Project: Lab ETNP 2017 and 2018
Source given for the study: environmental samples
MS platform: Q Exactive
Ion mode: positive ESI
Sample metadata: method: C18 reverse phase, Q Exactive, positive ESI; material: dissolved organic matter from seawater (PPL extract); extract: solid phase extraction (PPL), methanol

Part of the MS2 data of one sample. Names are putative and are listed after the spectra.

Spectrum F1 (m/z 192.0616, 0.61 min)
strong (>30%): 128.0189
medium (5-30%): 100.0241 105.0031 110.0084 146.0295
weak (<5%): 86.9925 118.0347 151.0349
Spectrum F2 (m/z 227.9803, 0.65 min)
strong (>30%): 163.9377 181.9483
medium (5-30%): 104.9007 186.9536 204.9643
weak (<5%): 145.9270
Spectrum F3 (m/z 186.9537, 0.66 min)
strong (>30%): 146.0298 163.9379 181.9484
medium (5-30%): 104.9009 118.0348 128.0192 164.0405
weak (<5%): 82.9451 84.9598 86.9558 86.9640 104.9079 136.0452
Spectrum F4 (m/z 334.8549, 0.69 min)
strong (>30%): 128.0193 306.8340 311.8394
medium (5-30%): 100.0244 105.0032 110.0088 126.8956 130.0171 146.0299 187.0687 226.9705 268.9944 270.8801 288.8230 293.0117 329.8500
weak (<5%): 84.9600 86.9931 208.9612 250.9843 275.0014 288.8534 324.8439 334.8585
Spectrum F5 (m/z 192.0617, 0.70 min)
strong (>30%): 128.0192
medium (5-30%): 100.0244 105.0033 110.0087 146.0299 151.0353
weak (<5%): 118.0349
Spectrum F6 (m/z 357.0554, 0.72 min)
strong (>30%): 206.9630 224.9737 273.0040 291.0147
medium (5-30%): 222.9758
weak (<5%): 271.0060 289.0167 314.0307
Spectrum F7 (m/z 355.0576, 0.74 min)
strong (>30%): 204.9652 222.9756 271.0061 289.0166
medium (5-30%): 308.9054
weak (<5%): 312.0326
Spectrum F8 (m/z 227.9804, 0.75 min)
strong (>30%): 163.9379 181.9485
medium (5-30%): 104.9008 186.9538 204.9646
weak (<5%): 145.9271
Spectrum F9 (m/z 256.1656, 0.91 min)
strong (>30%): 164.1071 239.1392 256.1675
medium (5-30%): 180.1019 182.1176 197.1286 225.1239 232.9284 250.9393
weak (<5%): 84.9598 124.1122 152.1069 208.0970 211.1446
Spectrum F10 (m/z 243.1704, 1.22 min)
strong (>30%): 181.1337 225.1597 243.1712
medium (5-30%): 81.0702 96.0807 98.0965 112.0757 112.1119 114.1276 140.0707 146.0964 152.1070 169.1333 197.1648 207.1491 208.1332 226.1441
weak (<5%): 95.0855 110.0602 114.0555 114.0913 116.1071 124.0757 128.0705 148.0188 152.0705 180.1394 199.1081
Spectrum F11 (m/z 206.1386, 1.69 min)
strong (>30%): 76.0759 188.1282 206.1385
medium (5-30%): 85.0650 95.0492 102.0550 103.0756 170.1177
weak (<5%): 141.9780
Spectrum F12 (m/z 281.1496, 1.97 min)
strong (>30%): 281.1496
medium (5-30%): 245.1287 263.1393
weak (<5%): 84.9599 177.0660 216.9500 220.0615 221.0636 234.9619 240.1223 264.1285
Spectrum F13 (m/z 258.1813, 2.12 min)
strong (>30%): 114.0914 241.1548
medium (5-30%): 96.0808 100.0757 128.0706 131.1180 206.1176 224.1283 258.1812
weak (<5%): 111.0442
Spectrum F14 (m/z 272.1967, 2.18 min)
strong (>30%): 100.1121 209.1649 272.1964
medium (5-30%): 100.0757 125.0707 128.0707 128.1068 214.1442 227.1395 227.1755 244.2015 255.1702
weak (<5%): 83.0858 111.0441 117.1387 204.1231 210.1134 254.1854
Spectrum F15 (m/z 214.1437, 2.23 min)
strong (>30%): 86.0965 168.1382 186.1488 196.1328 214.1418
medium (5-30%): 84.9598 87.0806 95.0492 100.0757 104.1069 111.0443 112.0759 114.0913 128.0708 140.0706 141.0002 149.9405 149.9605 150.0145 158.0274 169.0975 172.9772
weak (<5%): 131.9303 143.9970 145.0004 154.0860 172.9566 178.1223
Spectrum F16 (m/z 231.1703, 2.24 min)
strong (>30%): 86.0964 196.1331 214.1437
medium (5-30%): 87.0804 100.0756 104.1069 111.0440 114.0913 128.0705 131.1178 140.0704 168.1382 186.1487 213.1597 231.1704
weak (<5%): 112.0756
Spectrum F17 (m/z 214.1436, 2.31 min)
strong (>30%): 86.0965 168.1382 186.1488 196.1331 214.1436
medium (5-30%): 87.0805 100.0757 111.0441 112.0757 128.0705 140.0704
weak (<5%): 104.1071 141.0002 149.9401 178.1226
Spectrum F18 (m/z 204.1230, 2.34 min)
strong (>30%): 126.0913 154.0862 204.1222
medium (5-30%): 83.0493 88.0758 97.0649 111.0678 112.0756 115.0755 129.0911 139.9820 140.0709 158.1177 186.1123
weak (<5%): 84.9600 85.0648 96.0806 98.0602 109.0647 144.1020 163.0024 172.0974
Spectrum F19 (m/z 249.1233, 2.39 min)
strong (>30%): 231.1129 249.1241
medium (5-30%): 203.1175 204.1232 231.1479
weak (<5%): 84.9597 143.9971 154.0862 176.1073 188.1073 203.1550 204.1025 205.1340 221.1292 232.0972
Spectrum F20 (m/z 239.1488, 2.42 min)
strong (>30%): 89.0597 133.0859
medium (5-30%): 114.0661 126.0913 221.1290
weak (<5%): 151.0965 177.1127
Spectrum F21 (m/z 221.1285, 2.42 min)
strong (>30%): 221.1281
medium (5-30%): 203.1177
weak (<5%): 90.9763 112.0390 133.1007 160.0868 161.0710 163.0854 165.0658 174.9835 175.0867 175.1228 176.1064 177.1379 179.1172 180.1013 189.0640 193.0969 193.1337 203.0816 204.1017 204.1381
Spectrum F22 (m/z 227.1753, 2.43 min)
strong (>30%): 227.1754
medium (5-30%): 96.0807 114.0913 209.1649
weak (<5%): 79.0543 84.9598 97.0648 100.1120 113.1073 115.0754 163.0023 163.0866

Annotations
F1 (192.0616): Unknown.
F2 (227.9803): No annotation.
F3 (186.9537): Unassigned.
F4 (334.8549): Not annotated.
F5 (192.0617): No confident match or formula.
F6 (357.0554): Not annotated.
F7 (355.0576): Unassigned.
F8 (227.9804): No annotation.
F9 (256.1656): Unassigned.
F10 (243.1704): Ion formula C12H23N2O3+; adduct and structure open. (p = 0.98).
Assigned peaks: m/z 243.1712 C12H23N2O3+ precursor; m/z 226.1441 C12H20NO3+ (NH3 lost); m/z 225.1597 C12H21N2O2+ (H2O lost); m/z 208.1332 C12H18NO2+ (H2O + NH3 lost); m/z 207.1491 C12H19N2O+ (2 H2O lost); m/z 199.1081 C9H15N2O3+ (C3H8 lost); m/z 197.1648 C11H21N2O+ (CH2O2 lost); m/z 181.1337 C10H17N2O+ (C2H6O2 lost); m/z 169.1333 C9H17N2O+ (C3H6O2 lost); m/z 152.1070 C9H14NO+ (C3H9NO2 lost); m/z 146.0964 C10H12N+ (C2H11NO3 lost); m/z 140.0707 C7H10NO2+ (C5H13NO lost); m/z 128.0705 C6H10NO2+ (C6H13NO lost); m/z 124.0757 C7H10NO+ (C5H13NO2 lost); m/z 116.1071 C6H14NO+ (C6H9NO2 lost); m/z 114.1276 C7H16N+ (C5H7NO3 lost); m/z 114.0913 C6H12NO+ (C6H11NO2 lost); m/z 114.0555 C5H8NO2+ (C7H15NO lost); m/z 112.1119 C7H14N+ (C5H9NO3 lost); m/z 112.0757 C6H10NO+ (C6H13NO2 lost); m/z 110.0602 C6H8NO+ (C6H15NO2 lost); m/z 98.0965 C6H12N+ (C6H11NO3 lost); m/z 96.0807 C6H10N+ (C6H13NO3 lost); m/z 95.0855 C7H11+ (C5H12N2O3 lost); m/z 81.0702 C6H9+ (C6H14N2O3 lost)
F11 (206.1386): Dexpanthenol, C9H19NO4, [M+H]+, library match (level 2). SMILES CC(C)(CO)C(O)C(=O)NCCCO. Belongs to Lipids and lipid-like molecules > Fatty Acyls.
Assigned peaks: m/z 206.1385 C9H20NO4+ precursor; m/z 188.1282 C9H18NO3+ (H2O lost); m/z 170.1177 C9H16NO2+ (2 H2O lost); m/z 103.0756 C5H11O2+ (C4H9NO2 lost); m/z 102.0550 C4H8NO2+ (C5H12O2 lost); m/z 95.0492 C6H7O+ (C3H13NO3 lost); m/z 85.0650 C5H9O+ (C4H11NO3 lost); m/z 76.0759 C3H10NO+ (C6H10O3 lost)
F12 (281.1496): Ion formula C14H21N2O4+; adduct and structure open. (p = 0.99).
Possible structures for C14H20N2O4 [M+H]+ (probability): NCCCC(NC(Cc1ccccc1)C(=O)O)C(=O)O 16%; 2,5-bis(propylamino)terephthalic acid, CCCNc1cc(C(=O)O)c(NCCC)cc1C(=O)O 9%; other 75%
Assigned peaks: m/z 281.1496 C14H21N2O4+ precursor; m/z 263.1393 C14H19N2O3+ (H2O lost); m/z 245.1287 C14H17N2O2+ (2 H2O lost); m/z 177.0660 C9H9N2O2+ (C5H12O2 lost)
F13 (258.1813): Ion formula C12H24N3O3+; adduct and structure open. Class: Fatty Acyls.
Assigned peaks: m/z 258.1812 C12H24N3O3+ precursor; m/z 241.1548 C12H21N2O3+ (NH3 lost); m/z 131.1180 C6H15N2O+ (C6H9NO2 lost); m/z 128.0706 C6H10NO2+ (C6H14N2O lost); m/z 114.0914 C6H12NO+ (C6H12N2O2 lost); m/z 100.0757 C5H10NO+ (C7H14N2O2 lost); m/z 96.0808 C6H10N+ (C6H14N2O3 lost)
F14 (272.1967): Ion C13H26N3O3+, likely [M+H]+ of C13H25N3O3; structure open. (p = 0.79).
Assigned peaks: m/z 272.1964 C13H26N3O3+ precursor; m/z 255.1702 C13H23N2O3+ (NH3 lost); m/z 244.2015 C12H26N3O2+ (CO lost); m/z 227.1755 C12H23N2O2+ (CH3NO lost); m/z 227.1395 C11H19N2O3+ (C2H7N lost); m/z 214.1442 C11H20NO3+ (C2H6N2 lost); m/z 209.1649 C12H21N2O+ (CH5NO2 lost); m/z 128.1068 C7H14NO+ (C6H12N2O2 lost); m/z 128.0707 C6H10NO2+ (C7H16N2O lost); m/z 125.0707 C6H9N2O+ (C7H17NO2 lost); m/z 117.1387 C6H17N2+ (C7H9NO3 lost); m/z 111.0441 C6H7O2+ (C7H19N3O lost); m/z 100.1121 C6H14N+ (C7H12N2O3 lost); m/z 100.0757 C5H10NO+ (C8H16N2O2 lost); m/z 83.0858 C6H11+ (C7H15N3O3 lost)
F15 (214.1437): Unassigned.
F16 (231.1703): Ion formula C11H23N2O3+; adduct and structure open. Class: Fatty Acyls. (p = 1.00).
Assigned peaks: m/z 231.1704 C11H23N2O3+ precursor; m/z 214.1437 C11H20NO3+ (NH3 lost); m/z 213.1597 C11H21N2O2+ (H2O lost); m/z 196.1331 C11H18NO2+ (H2O + NH3 lost); m/z 186.1487 C10H20NO2+ (CH3NO lost); m/z 168.1382 C10H18NO+ (CH5NO2 lost); m/z 131.1178 C6H15N2O+ (C5H8O2 lost); m/z 128.0705 C6H10NO2+ (C5H13NO lost); m/z 114.0913 C6H12NO+ (C5H11NO2 lost); m/z 111.0440 C6H7O2+ (C5H16N2O lost); m/z 104.1069 C5H14NO+ (C6H9NO2 lost); m/z 100.0756 C5H10NO+ (C6H13NO2 lost); m/z 87.0804 C5H11O+ (C6H12N2O2 lost); m/z 86.0964 C5H12N+ (C6H11NO3 lost)
F17 (214.1436): Ion formula C11H20NO3+; adduct and structure open. (p = 1.00).
Assigned peaks: m/z 214.1436 C11H20NO3+ precursor; m/z 196.1331 C11H18NO2+ (H2O lost); m/z 186.1488 C10H20NO2+ (CO lost); m/z 178.1226 C11H16NO+ (2 H2O lost); m/z 168.1382 C10H18NO+ (CH2O2 lost); m/z 140.0704 C7H10NO2+ (C4H10O lost); m/z 128.0705 C6H10NO2+ (C5H10O lost); m/z 112.0757 C6H10NO+ (C5H10O2 lost); m/z 111.0441 C6H7O2+ (C5H13NO lost); m/z 104.1071 C5H14NO+ (C6H6O2 lost); m/z 100.0757 C5H10NO+ (C6H10O2 lost); m/z 87.0805 C5H11O+ (C6H9NO2 lost); m/z 86.0965 C5H12N+ (C6H8O3 lost)
F18 (204.1230): Ion formula C9H18NO4+; adduct and structure open. (p = 1.00).
Assigned peaks: m/z 204.1222 C9H18NO4+ precursor; m/z 186.1123 C9H16NO3+ (H2O lost); m/z 158.1177 C8H16NO2+ (CH2O2 lost); m/z 154.0862 C8H12NO2+ (CH6O2 lost); m/z 144.1020 C7H14NO2+ (C2H4O2 lost); m/z 140.0709 C7H10NO2+ (C2H8O2 lost); m/z 129.0911 C7H13O2+ (C2H5NO2 lost); m/z 126.0913 C7H12NO+ (C2H6O3 lost); m/z 115.0755 C6H11O2+ (C3H7NO2 lost); m/z 112.0756 C6H10NO+ (C3H8O3 lost); m/z 98.0602 C5H8NO+ (C4H10O3 lost); m/z 97.0649 C6H9O+ (C3H9NO3 lost); m/z 96.0806 C6H10N+ (C3H8O4 lost); m/z 88.0758 C4H10NO+ (C5H8O3 lost); m/z 83.0493 C5H7O+ (C4H11NO3 lost)
F19 (249.1233): Ion formula probably C13H17N2O3+.
Assigned peaks: m/z 249.1241 C13H17N2O3+ precursor; m/z 232.0972 C13H14NO3+ (NH3 lost); m/z 231.1129 C13H15N2O2+ (H2O lost); m/z 221.1292 C12H17N2O2+ (CO lost); m/z 205.1340 C12H17N2O+ (CO2 lost); m/z 204.1025 C12H14NO2+ (CH3NO lost); m/z 203.1175 C12H15N2O+ (CH2O2 lost); m/z 188.1073 C12H14NO+ (CH3NO2 lost); m/z 176.1073 C11H14NO+ (C2H3NO2 lost); m/z 154.0862 C8H12NO2+ (C5H5NO lost)
F20 (239.1488): Ion formula C10H23O6+; adduct and structure open. Class: Organooxygen compounds. May be an in-source fragment.
Assigned peaks: m/z 177.1127 C8H17O4+ (C2H6O2 lost); m/z 133.0859 C6H13O3+ (C4H10O3 lost); m/z 89.0597 C4H9O2+ (C6H14O4 lost)
F21 (221.1285): Ion formula C12H17N2O2+; adduct and structure open.
Assigned peaks: m/z 221.1281 C12H17N2O2+ precursor; m/z 204.1017 C12H14NO2+ (NH3 lost); m/z 203.1177 C12H15N2O+ (H2O lost); m/z 193.1337 C11H17N2O+ (CO lost); m/z 193.0969 C10H13N2O2+ (C2H4 lost); m/z 180.1013 C10H14NO2+ (C2H3N lost); m/z 179.1172 C10H15N2O+ (C2H2O lost); m/z 177.1379 C11H17N2+ (CO2 lost); m/z 176.1064 C11H14NO+ (CH3NO lost); m/z 175.1228 C11H15N2+ (CH2O2 lost); m/z 175.0867 C10H11N2O+ (C2H6O lost); m/z 165.0658 C8H9N2O2+ (C4H8 lost); m/z 161.0710 C9H9N2O+ (C3H8O lost); m/z 133.1007 C10H13+ (C2H4N2O2 lost); m/z 112.0390 C5H6NO2+ (C7H11N lost)
F22 (227.1753): Ion formula C12H23N2O2+; adduct and structure open.
Assigned peaks: m/z 227.1754 C12H23N2O2+ precursor; m/z 209.1649 C12H21N2O+ (H2O lost); m/z 115.0754 C6H11O2+ (C6H12N2 lost); m/z 114.0913 C6H12NO+ (C6H11NO lost); m/z 113.1073 C6H13N2+ (C6H10O2 lost); m/z 100.1120 C6H14N+ (C6H9NO2 lost); m/z 97.0648 C6H9O+ (C6H14N2O lost); m/z 96.0807 C6H10N+ (C6H13NO2 lost); m/z 79.0543 C6H7+ (C6H16N2O2 lost)
